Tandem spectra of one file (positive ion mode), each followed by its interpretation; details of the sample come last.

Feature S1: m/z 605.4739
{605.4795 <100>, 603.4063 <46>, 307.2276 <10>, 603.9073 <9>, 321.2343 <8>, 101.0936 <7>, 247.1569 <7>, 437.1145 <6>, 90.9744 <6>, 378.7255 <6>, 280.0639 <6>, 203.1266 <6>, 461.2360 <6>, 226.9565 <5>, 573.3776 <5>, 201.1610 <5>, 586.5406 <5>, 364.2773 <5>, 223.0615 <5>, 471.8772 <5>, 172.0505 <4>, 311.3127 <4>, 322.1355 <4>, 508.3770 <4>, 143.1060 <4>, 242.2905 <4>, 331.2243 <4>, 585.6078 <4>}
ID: Unassigned. It comes off at 664 s.

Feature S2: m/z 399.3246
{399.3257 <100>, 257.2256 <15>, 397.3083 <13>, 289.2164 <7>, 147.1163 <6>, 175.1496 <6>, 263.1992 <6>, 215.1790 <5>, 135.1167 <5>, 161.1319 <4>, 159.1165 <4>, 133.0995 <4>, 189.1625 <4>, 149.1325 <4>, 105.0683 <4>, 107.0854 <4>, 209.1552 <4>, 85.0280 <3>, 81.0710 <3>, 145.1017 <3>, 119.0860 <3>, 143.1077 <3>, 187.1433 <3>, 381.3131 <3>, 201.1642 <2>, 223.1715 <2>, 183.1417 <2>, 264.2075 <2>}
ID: The ion is C27H43O2+. It comes off at 413 s.
Fragment ions: 81.0710: C6H9+ | 85.0280: C4H5O2+ | 107.0854: C8H11+ | 119.0860: C9H11+ | 135.1167: C10H15+ | 143.1077: C8H15O2+ | 145.1017: C11H13+ | 147.1163: C11H15+ | 149.1325: C11H17+ | 159.1165: C12H15+ | 161.1319: C12H17+ | 175.1496: C13H19+ | 201.1642: C15H21+ | 209.1552: C13H21O2+ | 215.1790: C16H23+ | 257.2256: C19H29+ | 263.1992: C17H27O2+ | 264.2075: C17H28O2+• | 289.2164: C19H29O2+ | 381.3131: C27H41O+ | 399.3257: C27H43O2+ (precursor)

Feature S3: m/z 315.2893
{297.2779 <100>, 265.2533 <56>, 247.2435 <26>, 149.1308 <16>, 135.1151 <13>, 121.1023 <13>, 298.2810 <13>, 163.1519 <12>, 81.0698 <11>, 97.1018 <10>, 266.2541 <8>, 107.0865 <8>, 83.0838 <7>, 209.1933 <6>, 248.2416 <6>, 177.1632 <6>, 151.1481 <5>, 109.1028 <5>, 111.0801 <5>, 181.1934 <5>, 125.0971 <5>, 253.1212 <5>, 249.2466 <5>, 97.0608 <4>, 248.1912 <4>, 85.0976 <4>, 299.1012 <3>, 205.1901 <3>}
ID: Likely formula C19H38O3 ([M+H]+, ion C19H39O3+). It comes off at 579 s.
Fragment ions: 81.0698: C6H9+ | 97.1018: C7H13+ | 107.0865: C8H11+ | 111.0801: C7H11O+ | 121.1023: C9H13+ | 125.0971: C8H13O+ | 151.1481: C11H19+ | 247.2435: C18H31+ | 265.2533: C18H33O+ | 297.2779: C19H37O2+

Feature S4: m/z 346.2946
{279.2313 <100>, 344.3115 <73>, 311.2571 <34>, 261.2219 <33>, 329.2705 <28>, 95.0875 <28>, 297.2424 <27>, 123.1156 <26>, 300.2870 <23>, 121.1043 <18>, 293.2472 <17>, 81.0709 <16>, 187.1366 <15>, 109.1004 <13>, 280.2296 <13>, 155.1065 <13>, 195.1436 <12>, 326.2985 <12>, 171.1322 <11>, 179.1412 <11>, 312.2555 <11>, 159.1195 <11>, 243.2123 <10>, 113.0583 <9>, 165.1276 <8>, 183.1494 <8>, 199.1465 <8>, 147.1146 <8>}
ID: Likely formula C19H36O4 ([M+NH4]+, ion C19H40NO4+). It comes off at 423 s.
Fragment ions: 81.0709: C6H9+ | 109.1004: C8H13+ | 155.1065: C9H15O2+ | 165.1276: C11H17O+ | 243.2123: C18H27+ | 261.2219: C18H29O+ | 279.2313: C18H31O2+ | 280.2296: C17H30NO2+ | 293.2472: C19H33O2+ | 297.2424: C18H33O3+ | 311.2571: C19H35O3+ | 312.2555: C18H34NO3+ | 329.2705: C19H37O4+

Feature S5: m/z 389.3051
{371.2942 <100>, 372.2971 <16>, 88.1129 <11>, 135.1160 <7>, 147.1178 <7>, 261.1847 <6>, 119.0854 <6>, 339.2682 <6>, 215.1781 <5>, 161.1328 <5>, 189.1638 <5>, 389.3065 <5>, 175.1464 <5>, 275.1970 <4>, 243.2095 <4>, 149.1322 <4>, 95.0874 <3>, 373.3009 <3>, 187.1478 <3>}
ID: The ion is C25H41O3+. Class: Steroids and steroid derivatives. It comes off at 466 s.
Fragment ions: 119.0854: C9H11+ | 135.1160: C10H15+ | 147.1178: C11H15+ | 149.1322: C11H17+ | 161.1328: C12H17+ | 189.1638: C14H21+ | 243.2095: C18H27+ | 261.1847: C17H25O2+ | 339.2682: C24H35O+ | 371.2942: C25H39O2+ | 389.3065: C25H41O3+ (precursor)

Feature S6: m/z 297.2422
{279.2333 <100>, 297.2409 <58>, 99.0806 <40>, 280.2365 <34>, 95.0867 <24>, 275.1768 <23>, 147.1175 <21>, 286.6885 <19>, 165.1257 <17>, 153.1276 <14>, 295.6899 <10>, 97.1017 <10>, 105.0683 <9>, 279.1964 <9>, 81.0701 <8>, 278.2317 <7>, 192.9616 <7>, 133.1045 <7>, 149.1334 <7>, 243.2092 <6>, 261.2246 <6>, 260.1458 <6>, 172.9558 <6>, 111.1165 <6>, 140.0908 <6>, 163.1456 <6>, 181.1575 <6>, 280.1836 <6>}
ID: The ion is C18H33O3+. It comes off at 477 s.
Fragment ions: 81.0701: C6H9+ | 95.0867: C7H11+ | 97.1017: C7H13+ | 99.0806: C6H11O+ | 111.1165: C8H15+ | 147.1175: C11H15+ | 149.1334: C11H17+ | 153.1276: C10H17O+ | 279.2333: C18H31O2+ | 297.2409: C18H33O3+ (precursor)

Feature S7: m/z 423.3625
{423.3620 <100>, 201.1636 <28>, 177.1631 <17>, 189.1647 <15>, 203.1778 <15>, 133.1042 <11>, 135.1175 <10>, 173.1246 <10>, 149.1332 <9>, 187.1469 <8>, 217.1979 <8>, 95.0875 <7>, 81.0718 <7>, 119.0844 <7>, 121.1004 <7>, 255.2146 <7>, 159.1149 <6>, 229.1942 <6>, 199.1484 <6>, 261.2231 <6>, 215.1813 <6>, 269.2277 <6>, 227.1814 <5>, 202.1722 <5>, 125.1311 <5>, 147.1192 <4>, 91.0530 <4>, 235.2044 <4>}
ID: The ion is C30H47O+. It comes off at 541 s.
Fragment ions: 121.1004: C9H13+ | 135.1175: C10H15+ | 149.1332: C11H17+ | 177.1631: C13H21+ | 189.1647: C14H21+ | 199.1484: C15H19+ | 201.1636: C15H21+ | 202.1722: C15H22+• | 215.1813: C16H23+ | 227.1814: C17H23+ | 229.1942: C17H25+ | 235.2044: C16H27O+ | 261.2231: C18H29O+ | 269.2277: C20H29+ | 423.3620: C30H47O+ (precursor)

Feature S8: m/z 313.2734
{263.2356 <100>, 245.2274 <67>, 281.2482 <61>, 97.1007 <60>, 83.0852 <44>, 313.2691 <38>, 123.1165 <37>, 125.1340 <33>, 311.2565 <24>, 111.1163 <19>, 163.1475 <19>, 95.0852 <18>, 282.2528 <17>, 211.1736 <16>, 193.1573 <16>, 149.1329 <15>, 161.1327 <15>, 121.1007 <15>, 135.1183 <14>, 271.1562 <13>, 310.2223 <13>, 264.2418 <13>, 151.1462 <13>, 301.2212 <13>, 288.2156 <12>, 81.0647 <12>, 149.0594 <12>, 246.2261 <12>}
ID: The ion is C19H37O3+. It comes off at 528 s.
Fragment ions: 83.0852: C6H11+ | 95.0852: C7H11+ | 97.1007: C7H13+ | 111.1163: C8H15+ | 121.1007: C9H13+ | 123.1165: C9H15+ | 135.1183: C10H15+ | 149.1329: C11H17+ | 161.1327: C12H17+ | 163.1475: C12H19+ | 245.2274: C18H29+ | 263.2356: C18H31O+ | 281.2482: C18H33O2+

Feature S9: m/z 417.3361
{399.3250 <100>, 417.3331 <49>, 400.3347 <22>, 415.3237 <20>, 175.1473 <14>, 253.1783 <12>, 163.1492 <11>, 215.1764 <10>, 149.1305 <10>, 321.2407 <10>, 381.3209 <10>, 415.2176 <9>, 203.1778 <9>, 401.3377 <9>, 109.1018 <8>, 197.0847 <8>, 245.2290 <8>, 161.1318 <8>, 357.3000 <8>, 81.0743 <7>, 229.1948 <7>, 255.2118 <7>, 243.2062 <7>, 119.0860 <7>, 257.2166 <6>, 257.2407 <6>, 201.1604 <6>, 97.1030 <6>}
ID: The ion is C27H45O3+. It comes off at 463 s.
Fragment ions: 109.1018: C8H13+ | 119.0860: C9H11+ | 161.1318: C12H17+ | 163.1492: C12H19+ | 175.1473: C13H19+ | 229.1948: C17H25+ | 253.1783: C15H25O3+ | 255.2118: C19H27+ | 321.2407: C20H33O3+ | 399.3250: C27H43O2+ | 400.3347: C27H44O2+• | 417.3331: C27H45O3+ (precursor)

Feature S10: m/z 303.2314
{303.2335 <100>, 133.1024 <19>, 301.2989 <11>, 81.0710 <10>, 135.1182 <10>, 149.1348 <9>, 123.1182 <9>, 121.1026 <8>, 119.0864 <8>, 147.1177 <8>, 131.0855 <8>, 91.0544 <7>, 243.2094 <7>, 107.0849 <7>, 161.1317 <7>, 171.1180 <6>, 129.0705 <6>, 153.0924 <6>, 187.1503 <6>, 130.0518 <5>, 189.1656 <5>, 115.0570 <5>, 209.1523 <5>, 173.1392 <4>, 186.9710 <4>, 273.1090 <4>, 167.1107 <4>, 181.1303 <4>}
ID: The ion is C20H31O2+. It comes off at 531 s.
Fragment ions: 81.0710: C6H9+ | 91.0544: C7H7+ | 107.0849: C8H11+ | 119.0864: C9H11+ | 121.1026: C9H13+ | 123.1182: C9H15+ | 129.0705: C10H9+ | 131.0855: C10H11+ | 133.1024: C10H13+ | 135.1182: C10H15+ | 147.1177: C11H15+ | 153.0924: C9H13O2+ | 161.1317: C12H17+ | 171.1180: C13H15+ | 243.2094: C18H27+ | 303.2335: C20H31O2+ (precursor)

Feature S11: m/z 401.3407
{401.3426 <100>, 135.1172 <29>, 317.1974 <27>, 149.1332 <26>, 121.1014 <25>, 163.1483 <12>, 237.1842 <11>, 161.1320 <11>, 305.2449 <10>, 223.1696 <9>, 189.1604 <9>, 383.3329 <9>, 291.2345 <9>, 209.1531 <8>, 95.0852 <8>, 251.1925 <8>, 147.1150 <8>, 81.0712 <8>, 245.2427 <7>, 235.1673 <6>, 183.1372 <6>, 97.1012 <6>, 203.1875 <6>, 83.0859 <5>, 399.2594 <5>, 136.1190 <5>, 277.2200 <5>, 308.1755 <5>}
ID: The ion is C27H45O2+. It comes off at 564 s.
Ranked candidates: 3beta-Hydroxy-5beta-cholestan-26-oic acid, CC(CCCC(C)C1CCC2C3CCC4CC(O)CCC4(C)C3CCC12C)C(=O)O as [M+H-H2O]+ 19% | CC(CCCC(C)C1CCC2C3CCC4CC=CCC4(C)C3CCC12C)C(=O)O as [M+H]+ 11% | CC(CCCC(C)C1CCC2C3CCC4CCCC(O)C4(C)C3CCC12C)C(=O)O as [M+H-H2O]+ 7% | other 63%
Fragment ions: 81.0712: C6H9+ | 83.0859: C6H11+ | 95.0852: C7H11+ | 97.1012: C7H13+ | 121.1014: C9H13+ | 135.1172: C10H15+ | 149.1332: C11H17+ | 161.1320: C12H17+ | 163.1483: C12H19+ | 183.1372: C11H19O2+ | 209.1531: C13H21O2+ | 223.1696: C14H23O2+ | 237.1842: C15H25O2+ | 291.2345: C19H31O2+ | 383.3329: C27H43O+ | 401.3426: C27H45O2+ (precursor)

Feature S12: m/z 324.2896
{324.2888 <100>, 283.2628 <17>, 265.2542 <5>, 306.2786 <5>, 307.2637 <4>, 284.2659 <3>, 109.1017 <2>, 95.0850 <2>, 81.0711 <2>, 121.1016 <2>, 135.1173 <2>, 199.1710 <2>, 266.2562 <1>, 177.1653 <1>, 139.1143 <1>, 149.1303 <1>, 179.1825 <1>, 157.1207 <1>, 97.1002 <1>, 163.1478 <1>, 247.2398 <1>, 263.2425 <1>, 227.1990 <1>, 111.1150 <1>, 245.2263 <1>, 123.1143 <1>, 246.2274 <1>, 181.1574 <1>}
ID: The ion is C20H38NO2+. It comes off at 491 s.
Fragment ions: 81.0711: C6H9+ | 95.0850: C7H11+ | 97.1002: C7H13+ | 109.1017: C8H13+ | 121.1016: C9H13+ | 135.1173: C10H15+ | 163.1478: C12H19+ | 177.1653: C13H21+ | 199.1710: C12H23O2+ | 245.2263: C18H29+ | 265.2542: C18H33O+ | 283.2628: C18H35O2+ | 306.2786: C20H36NO+ | 307.2637: C20H35O2+ | 324.2888: C20H38NO2+ (precursor)

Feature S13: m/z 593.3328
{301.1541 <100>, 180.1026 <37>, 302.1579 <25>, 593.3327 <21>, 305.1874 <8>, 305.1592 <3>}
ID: The ion is C33H45N4O6+. It comes off at 450 s.
Fragment ions: 180.1026: C10H14NO2+ | 301.1541: C17H21N2O3+ | 305.1874: C17H25N2O3+ | 593.3327: C33H45N4O6+ (precursor)

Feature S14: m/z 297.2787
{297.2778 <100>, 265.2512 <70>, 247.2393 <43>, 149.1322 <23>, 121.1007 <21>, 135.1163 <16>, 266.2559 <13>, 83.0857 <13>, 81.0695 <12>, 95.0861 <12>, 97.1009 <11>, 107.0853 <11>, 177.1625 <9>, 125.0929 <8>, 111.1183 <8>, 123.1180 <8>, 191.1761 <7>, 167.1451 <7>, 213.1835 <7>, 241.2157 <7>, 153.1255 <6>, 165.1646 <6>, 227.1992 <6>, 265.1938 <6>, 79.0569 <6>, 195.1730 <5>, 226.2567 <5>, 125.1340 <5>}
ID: The ion is C19H37O2+. It comes off at 575 s.
Fragment ions: 81.0695: C6H9+ | 83.0857: C6H11+ | 95.0861: C7H11+ | 97.1009: C7H13+ | 107.0853: C8H11+ | 111.1183: C8H15+ | 121.1007: C9H13+ | 123.1180: C9H15+ | 135.1163: C10H15+ | 149.1322: C11H17+ | 165.1646: C12H21+ | 227.1992: C14H27O2+ | 241.2157: C15H29O2+ | 265.2512: C18H33O+ | 297.2778: C19H37O2+ (precursor)

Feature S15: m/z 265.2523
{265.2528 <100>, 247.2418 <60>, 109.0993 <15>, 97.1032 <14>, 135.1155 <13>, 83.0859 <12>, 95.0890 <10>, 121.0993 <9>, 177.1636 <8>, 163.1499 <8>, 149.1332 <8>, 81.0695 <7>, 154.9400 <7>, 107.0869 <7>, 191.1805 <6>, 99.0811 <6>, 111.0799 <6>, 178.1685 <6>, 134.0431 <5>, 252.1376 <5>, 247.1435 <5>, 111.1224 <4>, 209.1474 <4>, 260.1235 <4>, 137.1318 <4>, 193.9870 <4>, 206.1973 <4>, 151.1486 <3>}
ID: The ion is C18H33O+. It comes off at 488 s.
Fragment ions: 81.0695: C6H9+ | 83.0859: C6H11+ | 99.0811: C6H11O+ | 107.0869: C8H11+ | 111.0799: C7H11O+ | 137.1318: C10H17+ | 149.1332: C11H17+ | 151.1486: C11H19+ | 177.1636: C13H21+ | 191.1805: C14H23+ | 247.2418: C18H31+ | 265.2528: C18H33O+ (precursor)

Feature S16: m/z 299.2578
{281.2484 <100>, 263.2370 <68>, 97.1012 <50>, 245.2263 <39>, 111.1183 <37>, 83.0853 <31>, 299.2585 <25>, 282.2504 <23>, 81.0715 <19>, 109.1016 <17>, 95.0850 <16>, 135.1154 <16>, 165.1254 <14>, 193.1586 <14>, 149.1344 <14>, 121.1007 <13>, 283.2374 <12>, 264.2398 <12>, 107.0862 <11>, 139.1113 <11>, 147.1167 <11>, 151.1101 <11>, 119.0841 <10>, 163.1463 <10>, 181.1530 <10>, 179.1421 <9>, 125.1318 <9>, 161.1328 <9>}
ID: The ion is C18H35O3+. It comes off at 446 s.
Fragment ions: 83.0853: C6H11+ | 95.0850: C7H11+ | 97.1012: C7H13+ | 107.0862: C8H11+ | 109.1016: C8H13+ | 121.1007: C9H13+ | 125.1318: C9H17+ | 139.1113: C9H15O+ | 147.1167: C11H15+ | 161.1328: C12H17+ | 245.2263: C18H29+ | 263.2370: C18H31O+ | 281.2484: C18H33O2+ | 299.2585: C18H35O3+ (precursor)

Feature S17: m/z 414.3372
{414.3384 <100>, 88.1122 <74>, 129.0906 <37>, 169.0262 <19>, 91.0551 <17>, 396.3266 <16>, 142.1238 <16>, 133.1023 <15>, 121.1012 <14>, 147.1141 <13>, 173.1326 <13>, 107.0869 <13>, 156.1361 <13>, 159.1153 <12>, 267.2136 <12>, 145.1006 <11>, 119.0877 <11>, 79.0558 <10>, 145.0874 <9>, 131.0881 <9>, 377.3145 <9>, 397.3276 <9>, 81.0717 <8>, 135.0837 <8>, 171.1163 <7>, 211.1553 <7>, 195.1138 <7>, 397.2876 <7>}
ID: The ion is C27H44NO2+. It comes off at 497 s.
Ranked candidates for C27H43NO2 [M+H]+: Rubijervine, CC1CCC2C(C)C3C(CC4C5CC=C6CC(O)CCC6(C)C5CC(O)C43C)N2C1 24% | other 76%
Fragment ions: 88.1122: C5H14N+ | 91.0551: C7H7+ | 107.0869: C8H11+ | 121.1012: C9H13+ | 129.0906: C7H13O2+ | 133.1023: C10H13+ | 142.1238: C8H16NO+ | 145.1006: C11H13+ | 171.1163: C13H15+ | 173.1326: C13H17+ | 396.3266: C27H42NO+ | 414.3384: C27H44NO2+ (precursor)

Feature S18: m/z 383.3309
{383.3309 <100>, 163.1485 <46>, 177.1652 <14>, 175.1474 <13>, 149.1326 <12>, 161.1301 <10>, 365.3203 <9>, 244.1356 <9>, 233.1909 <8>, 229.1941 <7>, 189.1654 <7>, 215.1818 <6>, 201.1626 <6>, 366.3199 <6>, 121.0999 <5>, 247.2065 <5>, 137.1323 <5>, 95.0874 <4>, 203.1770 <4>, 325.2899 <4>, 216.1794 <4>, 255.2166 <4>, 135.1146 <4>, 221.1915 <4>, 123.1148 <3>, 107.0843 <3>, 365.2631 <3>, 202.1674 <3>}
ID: The ion is C27H43O+. It comes off at 493 s.
Fragment ions: 137.1323: C10H17+ | 149.1326: C11H17+ | 163.1485: C12H19+ | 175.1474: C13H19+ | 177.1652: C13H21+ | 189.1654: C14H21+ | 201.1626: C15H21+ | 221.1915: C15H25O+ | 229.1941: C17H25+ | 233.1909: C16H25O+ | 247.2065: C17H27O+ | 325.2899: C24H37+ | 365.3203: C27H41+ | 383.3309: C27H43O+ (precursor)

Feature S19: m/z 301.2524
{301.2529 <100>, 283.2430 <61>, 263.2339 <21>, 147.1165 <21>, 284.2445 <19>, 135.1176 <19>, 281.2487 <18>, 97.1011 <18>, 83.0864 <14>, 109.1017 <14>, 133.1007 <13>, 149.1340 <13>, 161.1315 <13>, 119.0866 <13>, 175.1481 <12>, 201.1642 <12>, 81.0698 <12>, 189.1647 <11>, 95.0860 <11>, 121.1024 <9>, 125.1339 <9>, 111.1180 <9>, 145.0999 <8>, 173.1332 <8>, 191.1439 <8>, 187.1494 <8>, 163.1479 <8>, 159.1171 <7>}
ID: The ion is C21H33O+. Class: Steroids and steroid derivatives. It comes off at 442 s.
Fragment ions: 81.0698: C6H9+ | 83.0864: C6H11+ | 95.0860: C7H11+ | 97.1011: C7H13+ | 109.1017: C8H13+ | 111.1180: C8H15+ | 119.0866: C9H11+ | 121.1024: C9H13+ | 125.1339: C9H17+ | 133.1007: C10H13+ | 135.1176: C10H15+ | 147.1165: C11H15+ | 159.1171: C12H15+ | 163.1479: C12H19+ | 173.1332: C13H17+ | 175.1481: C13H19+ | 187.1494: C14H19+ | 189.1647: C14H21+ | 191.1439: C13H19O+ | 201.1642: C15H21+ | 283.2430: C21H31+ | 301.2529: C21H33O+ (precursor)

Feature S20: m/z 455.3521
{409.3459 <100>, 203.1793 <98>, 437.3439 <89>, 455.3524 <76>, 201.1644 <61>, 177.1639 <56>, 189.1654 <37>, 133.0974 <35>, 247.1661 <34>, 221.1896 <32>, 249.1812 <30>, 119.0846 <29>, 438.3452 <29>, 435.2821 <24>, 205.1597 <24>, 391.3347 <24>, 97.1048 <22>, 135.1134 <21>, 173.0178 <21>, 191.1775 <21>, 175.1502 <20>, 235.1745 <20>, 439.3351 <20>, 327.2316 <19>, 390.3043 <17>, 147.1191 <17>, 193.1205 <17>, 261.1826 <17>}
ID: The ion is C30H47O3+. It comes off at 582 s.
Ranked candidates: Hederagenin, CC1(C)CCC2(C(=O)O)CCC3(C)C(=CCC4C5(C)CCC(O)C(C)(CO)C5CCC43C)C2C1 as [M+H-H2O]+ 7% | 3-Hydroxy-11-ursen-28,13-olide, CC1CCC23CCC4(C)C5(C)CCC6C(C)(C)C(O)CCC6(C)C5C=CC4(OC2=O)C3C1C as [M+H]+ 4% | Betulonic acid, C=C(C)C1CCC2(C(=O)O)CCC3(C)C(CCC4C5(C)CCC(=O)C(C)(C)C5CCC43C)C12 as [M+H]+ 4% | Abruslactone A, CC12CC(OC1=O)C1(C)CCC3(C)C(=CCC4C5(C)CCC(O)C(C)(C)C5CCC43C)C1C2 as [M+H]+ 4% | other 81%
Fragment ions: 119.0846: C9H11+ | 177.1639: C13H21+ | 189.1654: C14H21+ | 201.1644: C15H21+ | 203.1793: C15H23+ | 205.1597: C14H21O+ | 221.1896: C15H25O+ | 327.2316: C22H31O2+ | 391.3347: C29H43+ | 409.3459: C29H45O+ | 437.3439: C30H45O2+ | 455.3524: C30H47O3+ (precursor)

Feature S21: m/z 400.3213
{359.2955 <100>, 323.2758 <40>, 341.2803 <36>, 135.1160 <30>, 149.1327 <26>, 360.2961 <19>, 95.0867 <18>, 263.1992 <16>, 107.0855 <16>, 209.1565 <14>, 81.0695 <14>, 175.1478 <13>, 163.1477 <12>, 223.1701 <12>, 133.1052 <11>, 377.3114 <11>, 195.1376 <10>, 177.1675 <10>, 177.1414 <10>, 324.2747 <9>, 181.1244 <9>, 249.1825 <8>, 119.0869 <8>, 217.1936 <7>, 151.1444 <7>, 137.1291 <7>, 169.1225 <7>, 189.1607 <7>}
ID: The ion is C26H42NO2+. It comes off at 468 s.
Fragment ions: 81.0695: C6H9+ | 95.0867: C7H11+ | 107.0855: C8H11+ | 119.0869: C9H11+ | 135.1160: C10H15+ | 149.1327: C11H17+ | 163.1477: C12H19+ | 169.1225: C10H17O2+ | 175.1478: C13H19+ | 195.1376: C12H19O2+ | 223.1701: C14H23O2+ | 263.1992: C17H27O2+ | 323.2758: C24H35+ | 359.2955: C24H39O2+

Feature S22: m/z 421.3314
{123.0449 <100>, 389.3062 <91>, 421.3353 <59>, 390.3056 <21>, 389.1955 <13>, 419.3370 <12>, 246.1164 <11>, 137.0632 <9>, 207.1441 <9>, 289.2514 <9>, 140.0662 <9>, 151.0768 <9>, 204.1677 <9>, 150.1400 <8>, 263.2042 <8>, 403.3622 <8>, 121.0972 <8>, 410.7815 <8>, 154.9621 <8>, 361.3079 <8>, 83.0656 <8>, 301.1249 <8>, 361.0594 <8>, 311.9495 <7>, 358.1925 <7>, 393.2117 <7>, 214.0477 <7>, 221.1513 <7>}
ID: The ion is C26H45O4+. It comes off at 618 s.
Fragment ions: 123.0449: C7H7O2+ | 151.0768: C9H11O2+ | 289.2514: C20H33O+ | 361.3079: C24H41O2+ | 389.3062: C25H41O3+ | 421.3353: C26H45O4+ (precursor)

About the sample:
Species: Mus musculus
MS platform: maXis
Study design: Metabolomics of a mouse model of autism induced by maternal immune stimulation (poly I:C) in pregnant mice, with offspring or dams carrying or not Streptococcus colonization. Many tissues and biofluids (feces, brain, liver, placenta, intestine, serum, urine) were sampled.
Material: cecum
Treatment: poly I:C, Streptococcus
Study: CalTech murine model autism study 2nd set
